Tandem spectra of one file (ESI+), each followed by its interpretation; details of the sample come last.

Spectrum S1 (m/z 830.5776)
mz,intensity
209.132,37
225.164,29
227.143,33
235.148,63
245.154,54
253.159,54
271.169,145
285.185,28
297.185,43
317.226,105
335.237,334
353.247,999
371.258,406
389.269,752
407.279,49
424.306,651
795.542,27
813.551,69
Composition C48H80NO10+; not identified further. This ion alone may not settle the call. (p = 0.90). RT = 12.6 min.
Peaks:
235.148 C18H19+
245.154 C16H21O2+
253.159 C18H21O+
271.169 C18H23O2+
297.185 C20H25O2+
317.226 C24H29+
335.237 C24H31O+
353.247 C24H33O2+
371.258 C24H35O3+
389.269 C24H37O4+
407.279 C24H39O5+
424.306 C24H42NO5+
813.551 C48H77O10+ loss of NH3

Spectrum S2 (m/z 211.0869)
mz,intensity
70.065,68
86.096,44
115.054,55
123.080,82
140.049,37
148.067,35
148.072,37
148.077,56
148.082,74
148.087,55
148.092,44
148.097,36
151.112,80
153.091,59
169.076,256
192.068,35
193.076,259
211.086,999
Ion C13H11N2O+, likely [M+H]+ of C13H10N2O; structure open. (p = 0.97). RT = 12.2 min.
Peaks:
115.054 C9H7+ loss of C4H4N2O
140.049 C10H6N+ loss of C3H5NO
169.076 C11H9N2+ loss of C2H2O
192.068 C13H8N2+•
193.076 C13H9N2+ loss of H2O
211.086 precursor
Possible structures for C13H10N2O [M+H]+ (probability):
1-acetyl beta carboline, CC(=O)c1nccc2c1[nH]c1ccccc12, p=23%
none of these, p=77%

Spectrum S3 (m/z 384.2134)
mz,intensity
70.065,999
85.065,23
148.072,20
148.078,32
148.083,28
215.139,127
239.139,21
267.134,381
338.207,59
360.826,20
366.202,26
Ion C18H30N3O6+, likely [M+H]+ of C18H29N3O6; structure open. (p = 0.95). RT = 10.0 min.
Peaks:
70.065 C4H8N+
215.139 C10H19N2O3+ loss of C8H11NO3
267.134 C13H19N2O4+ loss of C5H11NO2
338.207 C17H28N3O4+ loss of CH2O2

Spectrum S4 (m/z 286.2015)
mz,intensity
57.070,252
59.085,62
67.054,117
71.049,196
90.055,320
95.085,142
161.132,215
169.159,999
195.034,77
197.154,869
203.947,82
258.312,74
Composition C15H28NO4+; not identified further. Likely class: Carboxylic acids and derivatives. (p = 1.00). RT = 13.3 min.
Peaks:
57.070 C4H9+
59.085 C4H11+
67.054 C5H7+
71.049 C4H7O+
90.055 C3H8NO2+ loss of C12H20O2
95.085 C7H11+ loss of C8H17NO4
161.132 C12H17+ loss of C3H11NO4
169.159 C11H21O+ loss of C4H7NO3
197.154 C12H21O2+ loss of C3H7NO2

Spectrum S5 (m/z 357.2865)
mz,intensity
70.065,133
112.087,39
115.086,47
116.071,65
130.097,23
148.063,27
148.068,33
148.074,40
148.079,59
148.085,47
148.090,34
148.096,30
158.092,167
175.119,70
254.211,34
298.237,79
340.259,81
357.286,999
Ion C18H37N4O3+, likely [M+H]+ of C18H36N4O3; structure open. Likely class: Carboxylic acids and derivatives. (p = 0.98). RT = 11.4 min.
Peaks:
70.065 C4H8N+
112.087 C5H10N3+
115.086 C5H11N2O+
116.071 C5H10NO2+
130.097 C5H12N3O+
158.092 C6H12N3O2+ loss of C12H25NO
175.119 C6H15N4O2+ loss of C12H22O
254.211 C15H28NO2+ loss of C3H9N3O
298.237 C17H32NO3+ loss of CH5N3
340.259 C18H34N3O3+ loss of NH3
357.286 precursor
Possible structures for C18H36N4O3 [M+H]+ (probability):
Arg-C12:0, CCCCCCCCCCCC(=O)NC(CCCNC(=N)N)C(=O)O, p=13%
none of these, p=87%

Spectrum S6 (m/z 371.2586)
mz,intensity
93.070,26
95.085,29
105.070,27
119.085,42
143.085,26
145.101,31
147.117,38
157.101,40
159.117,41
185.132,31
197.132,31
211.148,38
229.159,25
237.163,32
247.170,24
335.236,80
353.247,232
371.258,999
Composition C24H35O3+; not identified further. Likely class: Steroids and steroid derivatives. (p = 0.99). RT = 13.3 min.
Peaks:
93.070 C7H9+
95.085 C7H11+
105.070 C8H9+
119.085 C9H11+
143.085 C11H11+
145.101 C11H13+
147.117 C11H15+
157.101 C12H13+
159.117 C12H15+
185.132 C14H17+ loss of C10H18O3
197.132 C15H17+ loss of C9H18O3
211.148 C16H19+ loss of C8H16O3
229.159 C16H21O+ loss of C8H14O2
237.163 C18H21+ loss of C6H14O3
247.170 C16H23O2+ loss of C8H12O
335.236 C24H31O+ loss of 2 H2O
353.247 C24H33O2+ loss of H2O
371.258 precursor

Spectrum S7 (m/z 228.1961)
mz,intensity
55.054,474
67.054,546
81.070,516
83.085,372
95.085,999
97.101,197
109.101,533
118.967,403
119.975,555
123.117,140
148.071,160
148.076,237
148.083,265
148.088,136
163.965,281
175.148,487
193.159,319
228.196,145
Composition C13H26NO2+; not identified further. (p = 0.99). RT = 12.4 min.
Peaks:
55.054 C4H7+ loss of C9H19NO2
67.054 C5H7+ loss of C8H19NO2
81.070 C6H9+ loss of C7H17NO2
83.085 C6H11+ loss of C7H15NO2
95.085 C7H11+ loss of C6H15NO2
97.101 C7H13+ loss of C6H13NO2
109.101 C8H13+ loss of C5H13NO2
123.117 C9H15+ loss of C4H11NO2
175.148 C13H19+ loss of 2 H2O + NH3
193.159 C13H21O+ loss of H2O + NH3
228.196 precursor

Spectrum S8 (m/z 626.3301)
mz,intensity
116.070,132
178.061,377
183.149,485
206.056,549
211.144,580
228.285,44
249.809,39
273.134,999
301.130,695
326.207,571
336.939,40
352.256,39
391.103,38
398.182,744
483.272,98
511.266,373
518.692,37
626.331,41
Ion C31H44N7O7+, likely [M+H]+ of C31H43N7O7; structure open. Likely class: Carboxylic acids and derivatives. (p = 0.94). RT = 11.7 min.
Peaks:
116.070 C5H10NO2+
178.061 C8H8N3O2+
183.149 C10H19N2O+
206.056 C9H8N3O3+
211.144 C11H19N2O2+
273.134 C14H17N4O2+
301.130 C15H17N4O3+
398.182 C20H24N5O4+
511.266 C26H35N6O5+ loss of C5H9NO2
626.331 precursor

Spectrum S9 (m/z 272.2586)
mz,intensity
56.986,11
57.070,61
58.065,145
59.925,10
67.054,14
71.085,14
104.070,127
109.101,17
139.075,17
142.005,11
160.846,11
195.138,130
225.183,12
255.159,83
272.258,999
Composition C16H34NO2+; not identified further. Likely class: Carboxylic acids and derivatives. (p = 1.00). RT = 13.3 min.
Peaks:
57.070 C4H9+
58.065 C3H8N+
67.054 C5H7+
71.085 C5H11+
104.070 C4H10NO2+ loss of C12H24
109.101 C8H13+ loss of C8H21NO2
272.258 precursor
Possible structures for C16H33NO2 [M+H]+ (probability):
2-(Dodecyldimethylammonio)acetate, CCCCCCCCCCCC[N+](C)(C)CC(=O)[O-], p=30%
none of these, p=70%

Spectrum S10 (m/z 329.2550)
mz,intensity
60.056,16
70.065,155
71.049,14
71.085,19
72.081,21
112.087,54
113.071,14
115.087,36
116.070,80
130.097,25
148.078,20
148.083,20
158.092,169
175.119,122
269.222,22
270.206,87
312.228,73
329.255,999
Neutral formula C16H32N4O3 ([M+H]+); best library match C10:0 N-Acyl Arginine, SMILES CCCCCCCCCC(=O)NC(CCCN=C(N)N)C(=O)O. RT = 9.4 min.
Peaks:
70.065 C4H8N+
71.049 C4H7O+
71.085 C5H11+
72.081 C4H10N+
112.087 C5H10N3+
113.071 C5H9N2O+
115.087 C5H11N2O+
116.070 C5H10NO2+
130.097 C5H12N3O+ loss of C11H21NO2
158.092 C6H12N3O2+ loss of C10H21NO
175.119 C6H15N4O2+ loss of C10H18O
269.222 C15H29N2O2+ loss of CH4N2O
270.206 C15H28NO3+ loss of CH5N3
312.228 C16H30N3O3+ loss of NH3
329.255 precursor

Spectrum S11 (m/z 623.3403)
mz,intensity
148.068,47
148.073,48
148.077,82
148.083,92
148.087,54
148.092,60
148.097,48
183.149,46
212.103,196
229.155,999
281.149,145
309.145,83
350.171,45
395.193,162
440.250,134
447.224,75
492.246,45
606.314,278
Ion C29H47N6O9+, likely [M+H]+ of C29H46N6O9; structure open. (p = 0.95). RT = 9.8 min.
Peaks:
183.149 C10H19N2O+
212.103 C9H14N3O3+
229.155 C11H21N2O3+
281.149 C14H21N2O4+
350.171 C17H24N3O5+
395.193 C18H27N4O6+
440.250 C20H34N5O6+ loss of C9H13NO3
447.224 C22H31N4O6+ loss of C7H16N2O3
492.246 C23H34N5O7+ loss of C6H13NO2
606.314 C29H44N5O9+ loss of NH3

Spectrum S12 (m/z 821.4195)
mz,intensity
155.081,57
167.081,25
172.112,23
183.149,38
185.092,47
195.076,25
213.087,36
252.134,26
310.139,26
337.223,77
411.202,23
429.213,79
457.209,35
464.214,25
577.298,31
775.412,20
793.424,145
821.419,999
Ion C41H57N8O10+, likely [M+H]+ of C41H56N8O10; structure open. (p = 0.93). RT = 11.1 min.
Peaks:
155.081 C7H11N2O2+
167.081 C8H11N2O2+
172.112 C12H14N+
183.149 C10H19N2O+
185.092 C8H13N2O3+
195.076 C9H11N2O3+
213.087 C9H13N2O4+
252.134 C12H18N3O3+
310.139 C14H20N3O5+
337.223 C17H29N4O3+
464.214 C21H30N5O7+
577.298 C27H41N6O8+
775.412 C40H55N8O8+ loss of CH2O2
793.424 C40H57N8O9+ loss of CO
821.419 precursor

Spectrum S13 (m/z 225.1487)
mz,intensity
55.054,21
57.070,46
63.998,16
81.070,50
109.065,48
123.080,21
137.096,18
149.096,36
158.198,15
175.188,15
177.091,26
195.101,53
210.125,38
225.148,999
Ion C13H21O3+, likely [M+H]+ of C13H20O3; structure open. Likely class: Pyrans. (p = 0.99). RT = 13.1 min.
Peaks:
55.054 C4H7+ loss of C9H14O3
57.070 C4H9+ loss of C9H12O3
81.070 C6H9+ loss of C7H12O3
109.065 C7H9O+ loss of C6H12O2
123.080 C8H11O+ loss of C5H10O2
137.096 C9H13O+ loss of C4H8O2
149.096 C10H13O+ loss of C3H8O2
177.091 C11H13O2+ loss of C2H8O
195.101 C11H15O3+ loss of C2H6
210.125 C12H18O3+•
225.148 precursor
Possible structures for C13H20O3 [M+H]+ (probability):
6-butan-2-yl-4-hydroxy-3-(2-methylpropyl)pyran-2-one, CCC(C)c1cc(O)c(CC(C)C)c(=O)o1, p=25%
none of these, p=75%

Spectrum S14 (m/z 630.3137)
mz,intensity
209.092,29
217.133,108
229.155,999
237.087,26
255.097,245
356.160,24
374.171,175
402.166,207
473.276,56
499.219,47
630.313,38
Ion C31H44N5O9+, likely [M+H]+ of C31H43N5O9; structure open. (p = 0.99). RT = 9.8 min.
Peaks:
217.133 C13H17N2O+
229.155 C11H21N2O3+
255.097 C11H15N2O5+
374.171 C19H24N3O5+
402.166 C20H24N3O6+
473.276 C25H37N4O5+ loss of C6H7NO4
499.219 C25H31N4O7+ loss of C6H13NO2
630.313 precursor

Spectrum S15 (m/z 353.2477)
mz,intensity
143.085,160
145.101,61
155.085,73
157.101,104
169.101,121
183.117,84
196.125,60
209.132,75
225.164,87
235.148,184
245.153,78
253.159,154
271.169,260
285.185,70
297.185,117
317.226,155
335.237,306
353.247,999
Composition C24H33O2+; not identified further. Likely class: Steroids and steroid derivatives. (p = 0.99). RT = 12.6 min.
Peaks:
143.085 C11H11+
145.101 C11H13+
155.085 C12H11+ loss of C12H22O2
157.101 C12H13+ loss of C12H20O2
169.101 C13H13+ loss of C11H20O2
183.117 C14H15+ loss of C10H18O2
196.125 C15H16+•
209.132 C16H17+ loss of C8H16O2
225.164 C17H21+ loss of C7H12O2
235.148 C18H19+ loss of C6H14O2
245.153 C16H21O2+ loss of C8H12
253.159 C18H21O+ loss of C6H12O
271.169 C18H23O2+ loss of C6H10
285.185 C19H25O2+ loss of C5H8
297.185 C20H25O2+ loss of C4H8
317.226 C24H29+ loss of 2 H2O
335.237 C24H31O+ loss of H2O
353.247 precursor

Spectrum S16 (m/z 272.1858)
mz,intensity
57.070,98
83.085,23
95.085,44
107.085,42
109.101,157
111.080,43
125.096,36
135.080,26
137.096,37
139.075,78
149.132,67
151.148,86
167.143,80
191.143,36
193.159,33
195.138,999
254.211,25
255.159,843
Composition C14H26NO4+; not identified further. (p = 1.00). RT = 12.8 min.
Peaks:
57.070 C4H9+
95.085 C7H11+ loss of C7H15NO4
107.085 C8H11+ loss of C6H15NO4
109.101 C8H13+ loss of C6H13NO4
111.080 C7H11O+ loss of C7H15NO3
139.075 C8H11O2+ loss of C6H15NO2
149.132 C11H17+ loss of C3H9NO4
151.148 C11H19+ loss of C3H7NO4
167.143 C11H19O+ loss of C3H7NO3
195.138 C12H19O2+ loss of C2H7NO2
255.159 C14H23O4+ loss of NH3

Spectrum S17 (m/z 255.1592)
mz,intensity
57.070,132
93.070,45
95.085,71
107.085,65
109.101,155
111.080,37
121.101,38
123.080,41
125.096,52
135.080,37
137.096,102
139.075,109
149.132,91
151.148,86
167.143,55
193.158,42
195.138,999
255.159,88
Composition C14H23O4+; not identified further. (p = 0.99). RT = 13.3 min.
Peaks:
57.070 C4H9+ loss of C10H14O4
93.070 C7H9+ loss of C7H14O4
95.085 C7H11+ loss of C7H12O4
107.085 C8H11+ loss of C6H12O4
109.101 C8H13+ loss of C6H10O4
123.080 C8H11O+ loss of C6H12O3
125.096 C8H13O+ loss of C6H10O3
137.096 C9H13O+ loss of C5H10O3
139.075 C8H11O2+ loss of C6H12O2
149.132 C11H17+ loss of C3H6O4
151.148 C11H19+ loss of C3H4O4
167.143 C11H19O+ loss of C3H4O3
193.158 C13H21O+ loss of CH2O3
195.138 C12H19O2+ loss of C2H4O2
255.159 precursor

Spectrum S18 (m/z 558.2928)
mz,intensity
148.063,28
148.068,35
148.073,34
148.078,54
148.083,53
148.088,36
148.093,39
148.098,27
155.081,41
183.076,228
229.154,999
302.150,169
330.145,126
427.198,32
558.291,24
Ion C28H40N5O7+, likely [M+H]+ of C28H39N5O7; structure open. Likely class: Polypeptides. (p = 0.96). RT = 9.7 min.
Peaks:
155.081 C7H11N2O2+
183.076 C8H11N2O3+
229.154 C11H21N2O3+
302.150 C16H20N3O3+
330.145 C17H20N3O4+
558.291 precursor
Possible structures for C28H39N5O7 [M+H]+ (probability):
CCC(C)C(NC(=O)C1CCCN1C(=O)C(Cc1ccccc1)NC(=O)C(C)NC(=O)C1CCC(=O)N1)C(=O)O (in silico), p=10%
CC(C)CC(NC(=O)C1CCCN1C(=O)C(Cc1ccccc1)NC(=O)C(C)NC(=O)C1CCC(=O)N1)C(=O)O (in silico), p=6%
none of these, p=84%

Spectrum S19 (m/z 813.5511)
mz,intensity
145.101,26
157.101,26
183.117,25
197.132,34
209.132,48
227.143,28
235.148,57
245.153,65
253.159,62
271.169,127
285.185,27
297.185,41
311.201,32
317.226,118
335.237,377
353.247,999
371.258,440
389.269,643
Composition C48H77O10+; not identified further. Likely class: Steroids and steroid derivatives. (p = 1.00). RT = 12.6 min.
Peaks:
209.132 C16H17+
235.148 C18H19+
245.153 C16H21O2+
253.159 C18H21O+
271.169 C18H23O2+
297.185 C20H25O2+
317.226 C24H29+
335.237 C24H31O+
353.247 C24H33O2+
371.258 C24H35O3+
389.269 C24H37O4+

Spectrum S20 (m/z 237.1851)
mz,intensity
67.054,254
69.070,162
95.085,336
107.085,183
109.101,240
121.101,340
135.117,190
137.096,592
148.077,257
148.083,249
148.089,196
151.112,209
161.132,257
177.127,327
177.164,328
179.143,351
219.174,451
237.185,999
Composition C15H25O2+; not identified further. Likely class: Prenol lipids. (p = 1.00). RT = 13.6 min.
Peaks:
67.054 C5H7+ loss of C10H18O2
69.070 C5H9+ loss of C10H16O2
95.085 C7H11+ loss of C8H14O2
107.085 C8H11+ loss of C7H14O2
109.101 C8H13+ loss of C7H12O2
121.101 C9H13+ loss of C6H12O2
135.117 C10H15+ loss of C5H10O2
137.096 C9H13O+ loss of C6H12O
151.112 C10H15O+ loss of C5H10O
161.132 C12H17+ loss of C3H8O2
177.127 C12H17O+ loss of C3H8O
177.164 C13H21+ loss of C2H4O2
179.143 C12H19O+ loss of C3H6O
219.174 C15H23O+ loss of H2O
237.185 precursor

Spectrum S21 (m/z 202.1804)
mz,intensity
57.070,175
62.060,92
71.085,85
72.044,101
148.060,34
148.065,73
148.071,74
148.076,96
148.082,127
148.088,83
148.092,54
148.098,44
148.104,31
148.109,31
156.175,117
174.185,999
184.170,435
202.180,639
Ion C11H24NO2+, likely [M+H]+ of C11H23NO2; structure open. Likely class: Carboxylic acids and derivatives. (p = 0.95). RT = 12.4 min.
Peaks:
57.070 C4H9+ loss of C7H15NO2
62.060 C2H8NO+ loss of C9H16O
71.085 C5H11+ loss of C6H13NO2
72.044 C3H6NO+ loss of C8H18O
156.175 C10H22N+ loss of CH2O2
174.185 C10H24NO+ loss of CO
184.170 C11H22NO+ loss of H2O
202.180 precursor
Possible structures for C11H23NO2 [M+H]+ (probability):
CCCCCCCCN(C=O)CCO (in silico), p=19%
none of these, p=81%

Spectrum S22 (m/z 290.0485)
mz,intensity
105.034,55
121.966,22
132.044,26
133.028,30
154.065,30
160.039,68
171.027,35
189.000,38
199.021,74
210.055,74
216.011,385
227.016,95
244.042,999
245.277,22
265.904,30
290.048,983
Ion C14H12NO4S+, likely [M+H]+ of C14H11NO4S; structure open. (p = 0.84). RT = 12.1 min.
Peaks:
105.034 C7H5O+ loss of C7H7NO3S
160.039 C9H6NO2+ loss of C5H6O2S
199.021 C12H7OS+ loss of C2H5NO3
210.055 C13H8NO2+ loss of CH4O2S
216.011 C11H6NO2S+ loss of C3H6O2
227.016 C13H7O2S+ loss of CH5NO2
244.042 C13H10NO2S+ loss of CH2O2
290.048 precursor

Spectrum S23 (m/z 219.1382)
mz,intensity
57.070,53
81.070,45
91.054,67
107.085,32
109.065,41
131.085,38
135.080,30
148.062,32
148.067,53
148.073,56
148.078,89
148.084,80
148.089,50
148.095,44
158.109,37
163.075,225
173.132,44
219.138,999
Composition C14H19O2+; not identified further. (p = 0.98). RT = 13.0 min.
Peaks:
57.070 C4H9+ loss of C10H10O2
81.070 C6H9+ loss of C8H10O2
91.054 C7H7+ loss of C7H12O2
107.085 C8H11+ loss of C6H8O2
109.065 C7H9O+ loss of C7H10O
131.085 C10H11+ loss of C4H8O2
135.080 C9H11O+ loss of C5H8O
158.109 C12H14+•
163.075 C10H11O2+ loss of C4H8
173.132 C13H17+ loss of CH2O2
219.138 precursor

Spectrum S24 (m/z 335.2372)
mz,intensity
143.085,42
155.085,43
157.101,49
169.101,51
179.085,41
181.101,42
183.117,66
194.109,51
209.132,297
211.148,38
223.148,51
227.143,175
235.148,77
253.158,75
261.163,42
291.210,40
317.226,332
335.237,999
Ion formula probably C24H31O+. Possibly formed in the source. (p = 0.85). RT = 12.6 min.
Peaks:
143.085 C11H11+ loss of C13H20O
155.085 C12H11+ loss of C12H20O
157.101 C12H13+ loss of C12H18O
169.101 C13H13+ loss of C11H18O
179.085 C14H11+ loss of C10H20O
181.101 C14H13+ loss of C10H18O
183.117 C14H15+ loss of C10H16O
194.109 C15H14+•
209.132 C16H17+ loss of C8H14O
211.148 C16H19+ loss of C8H12O
223.148 C17H19+ loss of C7H12O
227.143 C16H19O+ loss of C8H12
235.148 C18H19+ loss of C6H12O
253.158 C18H21O+ loss of C6H10
261.163 C20H21+ loss of C4H10O
291.210 C22H27+ loss of C2H4O
317.226 C24H29+ loss of H2O
335.237 precursor

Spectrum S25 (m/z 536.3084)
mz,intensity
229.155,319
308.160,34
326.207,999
Ion C26H42N5O7+, likely [M+H]+ of C26H41N5O7; structure open. Likely class: Polypeptides. (p = 0.97). RT = 9.4 min.
Peaks:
229.155 C11H21N2O3+
326.207 C16H28N3O4+
Possible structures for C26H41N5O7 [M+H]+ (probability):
CCC(C)C(NC(=O)C1CCCN1C(=O)C1CCCN1C(=O)C(NC(=O)C1CCC(=O)N1)C(C)C)C(=O)O (in silico), p=10%
CC(C)CC(NC(=O)C1CCCN1C(=O)C1CCCN1C(=O)C(NC(=O)C1CCC(=O)N1)C(C)C)C(=O)O (in silico), p=6%
none of these, p=84%

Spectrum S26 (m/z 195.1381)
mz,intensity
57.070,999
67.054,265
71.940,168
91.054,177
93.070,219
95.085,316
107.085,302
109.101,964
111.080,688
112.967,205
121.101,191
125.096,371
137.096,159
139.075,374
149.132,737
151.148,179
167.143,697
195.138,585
Composition C12H19O2+; not identified further. (p = 1.00). RT = 12.9 min.
Peaks:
57.070 C4H9+ loss of C8H10O2
67.054 C5H7+ loss of C7H12O2
91.054 C7H7+ loss of C5H12O2
93.070 C7H9+ loss of C5H10O2
95.085 C7H11+ loss of C5H8O2
107.085 C8H11+ loss of C4H8O2
109.101 C8H13+ loss of C4H6O2
111.080 C7H11O+ loss of C5H8O
121.101 C9H13+ loss of C3H6O2
125.096 C8H13O+ loss of C4H6O
137.096 C9H13O+ loss of C3H6O
139.075 C8H11O2+ loss of C4H8
149.132 C11H17+ loss of CH2O2
151.148 C11H19+ loss of CO2
167.143 C11H19O+ loss of CO
195.138 precursor

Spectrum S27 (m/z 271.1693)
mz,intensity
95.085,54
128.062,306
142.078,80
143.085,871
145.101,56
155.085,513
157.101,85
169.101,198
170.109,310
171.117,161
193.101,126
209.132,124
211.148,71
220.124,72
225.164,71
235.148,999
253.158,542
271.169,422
Composition C18H23O2+; not identified further. (p = 0.99). RT = 12.5 min.
Peaks:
95.085 C7H11+ loss of C11H12O2
128.062 C10H8+•
143.085 C11H11+ loss of C7H12O2
145.101 C11H13+ loss of C7H10O2
155.085 C12H11+ loss of C6H12O2
157.101 C12H13+ loss of C6H10O2
169.101 C13H13+ loss of C5H10O2
170.109 C13H14+•
171.117 C13H15+ loss of C5H8O2
193.101 C15H13+ loss of C3H10O2
209.132 C16H17+ loss of C2H6O2
211.148 C16H19+ loss of C2H4O2
225.164 C17H21+ loss of CH2O2
235.148 C18H19+ loss of 2 H2O
253.158 C18H21O+ loss of H2O
271.169 precursor

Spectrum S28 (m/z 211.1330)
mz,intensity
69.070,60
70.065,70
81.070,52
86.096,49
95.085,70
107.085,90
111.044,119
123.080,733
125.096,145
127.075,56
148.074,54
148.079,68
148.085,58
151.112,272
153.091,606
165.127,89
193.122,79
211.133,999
Composition C12H19O3+; not identified further. (p = 1.00). RT = 10.6 min.
Peaks:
69.070 C5H9+ loss of C7H10O3
81.070 C6H9+ loss of C6H10O3
95.085 C7H11+ loss of C5H8O3
107.085 C8H11+ loss of C4H8O3
111.044 C6H7O2+ loss of C6H12O
123.080 C8H11O+ loss of C4H8O2
125.096 C8H13O+ loss of C4H6O2
127.075 C7H11O2+ loss of C5H8O
151.112 C10H15O+ loss of C2H4O2
153.091 C9H13O2+ loss of C3H6O
165.127 C11H17O+ loss of CH2O2
193.122 C12H17O2+ loss of H2O
211.133 precursor

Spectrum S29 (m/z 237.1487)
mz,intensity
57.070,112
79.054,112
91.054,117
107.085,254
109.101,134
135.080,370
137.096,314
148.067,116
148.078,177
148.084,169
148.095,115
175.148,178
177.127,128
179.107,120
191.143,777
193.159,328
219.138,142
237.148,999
Composition C14H21O3+; not identified further. (p = 1.00). RT = 12.9 min.
Peaks:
57.070 C4H9+ loss of C10H12O3
79.054 C6H7+ loss of C8H14O3
91.054 C7H7+ loss of C7H14O3
107.085 C8H11+ loss of C6H10O3
109.101 C8H13+ loss of C6H8O3
135.080 C9H11O+ loss of C5H10O2
137.096 C9H13O+ loss of C5H8O2
175.148 C13H19+ loss of CH2O3
177.127 C12H17O+ loss of C2H4O2
179.107 C11H15O2+ loss of C3H6O
191.143 C13H19O+ loss of CH2O2
193.159 C13H21O+ loss of CO2
219.138 C14H19O2+ loss of H2O
237.148 precursor

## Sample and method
Species: Escherichia coli
Mass spectrometer: Orbitrap Fusion Lumos
Study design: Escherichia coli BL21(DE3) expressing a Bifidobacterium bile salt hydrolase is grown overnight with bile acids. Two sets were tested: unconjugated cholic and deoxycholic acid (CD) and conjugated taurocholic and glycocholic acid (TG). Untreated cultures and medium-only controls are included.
Preparation in this study: Culture extracted with methanol-water (4:1); reverse phase C18 LC-MS/MS, positive electrospray, Orbitrap Fusion Lumos.
Material: bacterial culture
Genotype: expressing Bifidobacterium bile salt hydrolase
Treatment: untreated
Strain: BL21(DE3)
Method: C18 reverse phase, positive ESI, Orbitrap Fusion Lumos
Bile acid set: unconjugated (CD)
Extract: methanol-water (4:1)
Project: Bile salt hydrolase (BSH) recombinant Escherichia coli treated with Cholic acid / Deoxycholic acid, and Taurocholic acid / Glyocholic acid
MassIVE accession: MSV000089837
